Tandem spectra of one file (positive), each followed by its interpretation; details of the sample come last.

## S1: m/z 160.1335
major [>33%]:
100.1122 [C6H14N+ (C2H4O2 lost)] 118.0652
moderate [8-33%]:
132.0809 113.9638
minor [<8%]:
131.9744 160.1332 [C8H18NO2+ (precursor)] 55.0548 83.0857 72.9374 97.1013 131.0732
Assignment: Ion formula C8H18NO2+; adduct and structure open. Class: Carboxylic acids and derivatives. Confidence 1.00. RT 1.5 min.

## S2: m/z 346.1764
major [>33%]:
187.0867 [C11H11N2O+] 233.0923 [C12H13N2O3+] 188.0707 [C11H10NO2+] 86.0966 [C5H12N+]
moderate [8-33%]:
146.0602 [C9H8NO+] 159.0918 [C10H11N2+] 171.0915 [C11H11N2+] 346.1766 [C18H24N3O4+ (precursor)] 290.1147 [C14H16N3O4+ (C4H8 lost)] 328.1652 [C18H22N3O3+ (H2O lost)] 205.0972 [C11H13N2O2+] 144.0808 [C10H10N+]
minor [<8%]:
272.1037 [C14H14N3O3+ (C4H10O lost)] 130.0651 [C9H8N+] 175.0869 [C10H11N2O+] 158.0602 [C10H8NO+] 244.1087 [C13H14N3O2+] 160.0758 [C10H10NO+] 300.1706 [C17H22N3O2+ (CH2O2 lost)] 98.0966 [C6H12N+] 141.1021 [C7H13N2O+] 70.0655 [C4H8N+] 282.1594 [C17H20N3O+ (CH2O2 + H2O lost)] 215.0817 [C12H11N2O2+] 118.0651 [C8H8N+] 233.0686 83.0606 243.1497
Assignment: C18H24N3O4+; most likely C18H23N3O4 as [M+H]+. No structure assigned. Confidence 0.88. RT 1.7 min.

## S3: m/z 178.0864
major [>33%]:
160.0759 [C10H10NO+ (H2O lost)]
moderate [8-33%]:
132.0809 [C9H10N+ (CH2O2 lost)] 178.0864 [C10H12NO2+ (precursor)] 132.0446 [C8H6NO+ (C2H6O lost)]
minor [<8%]:
118.0652 [C8H8N+ (C2H4O2 lost)] 142.0652 [C10H8N+ (2 H2O lost)] 150.0915
Assignment: C10H12NO2+; most likely C10H11NO2 as [M+H]+. No structure assigned. Confidence 0.90. RT 1.7 min.
Candidates for C10H11NO2 [M+H]+, with the chance of each: 3-(2-hydroxyethyl)-1,3-dihydroindol-2-one, O=C1Nc2ccccc2C1CCO: 0.06; 3-hydroxy-1,3,4,5-tetrahydro-1-benzazepin-2-one, O=C1Nc2ccccc2CCC1O: 0.06; 3a-Hydroxyfuroindoline, OC12CCOC1Nc1ccccc12: 0.04; CC1c2ccccc2NC(=O)C1O (in silico): 0.03; something else: 0.81

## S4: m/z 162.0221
major [>33%]:
116.0166 [C4H6NOS+ (CH2O2 lost)] 162.0221 [C5H8NO3S+ (precursor)] 120.9955 [C3H5O3S+ (C2H3N lost)]
moderate [8-33%]:
134.0601 74.0240 [C2H4NO2+ (C3H4OS lost)] 106.0652 74.0062 [C2H4NS+ (C3H4O3 lost)] 120.0115 [C3H6NO2S+ (C2H2O lost)] 68.0499 [C4H6N+ (CH2O3S lost)] 92.0165 [C2H6NOS+ (C3H2O2 lost)]
minor [<8%]:
135.0441 73.0287 [C3H5O2+ (C2H3NOS lost)] 74.9902 [C2H3OS+ (C3H5NO2 lost)] 144.0446 102.9849 107.0492 55.0184 91.0544 88.0394
Assignment: Ion formula C5H8NO3S+; adduct and structure open. Class: Carboxylic acids and derivatives. Confidence 1.00. RT 1.7 min.

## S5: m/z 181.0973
major [>33%]:
181.0971 [C9H13N2O2+ (precursor)]
moderate [8-33%]:
125.0712 [C6H9N2O+ (C3H4O lost)] 153.1020 [C8H13N2O+ (CO lost)]
minor [<8%]:
150.0786 [C8H10N2O+•] 135.0636 70.0654 [C4H8N+] 153.0659 [C7H9N2O2+ (C2H4 lost)] 84.0443 [C4H6NO+ (C5H7NO lost)] 123.0414 153.1383 97.0109 163.1483 135.0803 149.0710 [C8H9N2O+ (CH4O lost)] 83.0857 [C6H11+ (C3H2N2O2 lost)] 161.0642 121.1012 139.0509 [C6H7N2O2+ (C3H6 lost)] 62.0604 [C2H8NO+] 136.0759 [C8H10NO+ (CH3NO lost)] 107.0854 [C8H11+ (CH2N2O2 lost)] 69.0337 [C4H5O+] 123.0801 [C8H11O+ (CH2N2O lost)] 84.0807 [C5H10N+ (C4H3NO2 lost)] 82.0650 [C5H8N+ (C4H5NO2 lost)] 69.0704 [C5H9+] 73.8943 58.0489
Assignment: Ion formula C9H13N2O2+; adduct and structure open. May be an in-source fragment. Confidence 0.95. RT 1.8 min.

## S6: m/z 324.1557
major [>33%]:
190.0977 [C10H12N3O+] 324.1557 [C15H22N3O5+ (precursor)]
moderate [8-33%]:
306.1453 [C15H20N3O4+ (H2O lost)] 81.0338 [C5H5O+] 120.0810 [C8H10N+]
minor [<8%]:
172.0868 [C10H10N3+] 174.1026 [C10H12N3+] 69.0338 [C4H5O+] 202.0977 [C11H12N3O+] 232.1085 129.1026 84.0809 121.0841 99.0441 288.1351
Assignment: C15H22N3O5+; most likely C15H21N3O5 as [M+H]+. No structure assigned. Confidence 0.91. RT 1.8 min.

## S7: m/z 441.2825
major [>33%]:
86.0966 [C5H12N+] 84.0810 [C5H10N+] 195.1130 [C10H15N2O2+] 129.1023 [C6H13N2O+] 311.1717 [C14H23N4O4+] 200.1395 [C9H18N3O2+]
moderate [8-33%]:
268.1295 [C12H18N3O4+] 267.1453 [C12H19N4O3+] 424.2559 [C20H34N5O5+ (NH3 lost)] 240.1342 [C11H18N3O3+] 295.2132 [C15H27N4O2+] 89.0711 [C3H9N2O+] 423.2719 [C20H35N6O4+ (H2O lost)] 398.2394 [C18H32N5O5+ (C2H5N lost)] 242.1498 [C11H20N3O3+] 381.2136 [C18H29N4O5+ (C2H8N2 lost)] 406.2477 396.2601 [C19H34N5O4+ (CH3NO lost)] 310.1885 [C14H24N5O3+] 441.2821 [C20H37N6O5+ (precursor)] 380.2312 353.2188 [C17H29N4O4+ (C3H8N2O lost)] 224.1761 [C12H22N3O+] 293.1609 [C14H21N4O3+] 194.1293 [C10H16N3O+] 313.2231 [C15H29N4O3+] 352.2339 [C17H30N5O3+ (C3H7NO2 lost)] 294.1450 [C14H20N3O4+]
Assignment: Ion formula probably C20H37N6O5+. Confidence 0.54. RT 1.9 min.

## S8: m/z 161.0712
major [>33%]:
118.0652 [C8H8N+ (HNCO lost)] 144.0446 [C9H6NO+ (NH3 lost)] 161.0709 [C9H9N2O+ (precursor)]
Assignment: C9H9N2O+; most likely C9H8N2O as [M+H]+. No structure assigned. Class: Indoles and derivatives. Confidence 1.00. RT 1.9 min.
Candidates for C9H8N2O [M+H]+, with the chance of each: 1H-indole-3-carboxamide, NC(=O)c1c[nH]c2ccccc12: 0.19; something else: 0.81

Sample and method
Organism listed for the study: Bacteria
Acquired on: Q Exactive
Preparation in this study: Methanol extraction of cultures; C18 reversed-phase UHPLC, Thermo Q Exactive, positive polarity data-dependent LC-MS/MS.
Strain: JB182
Treatment: iron added
Dataset: Cheese culture extracts 20190516
Keywords: cheese, bacteria, siderophore
